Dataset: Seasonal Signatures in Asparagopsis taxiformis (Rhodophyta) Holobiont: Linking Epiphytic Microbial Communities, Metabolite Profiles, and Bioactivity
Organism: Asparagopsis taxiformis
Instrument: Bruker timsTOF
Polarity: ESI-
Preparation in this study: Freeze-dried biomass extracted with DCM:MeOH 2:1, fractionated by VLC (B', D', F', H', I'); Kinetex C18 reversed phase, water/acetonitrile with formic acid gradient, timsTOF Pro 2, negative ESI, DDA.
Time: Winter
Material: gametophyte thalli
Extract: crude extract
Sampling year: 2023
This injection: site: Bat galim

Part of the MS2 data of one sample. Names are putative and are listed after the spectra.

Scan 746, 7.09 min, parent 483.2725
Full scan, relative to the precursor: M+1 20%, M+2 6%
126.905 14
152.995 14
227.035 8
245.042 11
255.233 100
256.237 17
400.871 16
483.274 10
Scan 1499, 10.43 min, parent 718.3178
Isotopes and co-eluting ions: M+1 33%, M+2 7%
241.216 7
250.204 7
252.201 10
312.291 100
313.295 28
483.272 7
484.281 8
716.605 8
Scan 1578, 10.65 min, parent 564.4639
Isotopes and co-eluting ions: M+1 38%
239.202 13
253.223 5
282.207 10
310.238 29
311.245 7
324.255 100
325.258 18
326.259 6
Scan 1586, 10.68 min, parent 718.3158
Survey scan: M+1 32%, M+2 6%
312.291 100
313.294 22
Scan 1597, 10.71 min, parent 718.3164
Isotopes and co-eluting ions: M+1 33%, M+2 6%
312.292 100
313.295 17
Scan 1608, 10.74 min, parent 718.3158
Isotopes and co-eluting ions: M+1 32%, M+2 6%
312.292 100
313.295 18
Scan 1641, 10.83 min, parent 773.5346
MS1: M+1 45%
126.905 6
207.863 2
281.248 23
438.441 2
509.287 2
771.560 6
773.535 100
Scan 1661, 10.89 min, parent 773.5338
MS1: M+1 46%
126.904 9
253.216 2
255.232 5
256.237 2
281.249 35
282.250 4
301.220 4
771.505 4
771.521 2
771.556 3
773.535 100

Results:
746 (483.2725): Lipid: LPG 16:0 (C22H45O9P, [M-H]-).
Assigned peaks: 152.995 C3H6O5P-; 255.233 C16H31O2-; 483.274 C22H44O9P- (precursor)
1499 (718.3178): Formula only (level 4): C38H44F3N7O2S, [M-H]-.
Assigned peaks: 252.201 C10H24F2N5-
1578 (564.4639): Tentative composition C34H62NO5-. Likely class: Carboxylic acids and derivatives.
Assigned peaks: 239.202 C15H27O2-; 282.207 C16H28NO3-; 310.238 C18H32NO3-; 324.255 C19H34NO3-
1586 (718.3158): Best formula C38H44F3N7O2S as [M-H]-; not identified further.
1597 (718.3164): C37H42F2N7O6- fits the precursor and fragments; [M-H]- of C37H43F2N7O6. Structure not assigned.
1608 (718.3158): Formula only (level 4): C37H43F2N7O6, [M-H]-.
1641 (773.5346): Likely formula C42H79O10P ([M-H]-, ion C42H78O10P-). Likely class: Glycerophospholipids.
Assigned peaks: 281.248 C18H33O2-; 509.287 C24H46O9P-; 773.535 C42H78O10P- (precursor)
1661 (773.5338): Likely formula C42H79O10P ([M-H]-, ion C42H78O10P-). Likely class: Glycerophospholipids. Estimated probability 0.92.
Assigned peaks: 281.249 C18H33O2-; 773.535 C42H78O10P- (precursor)
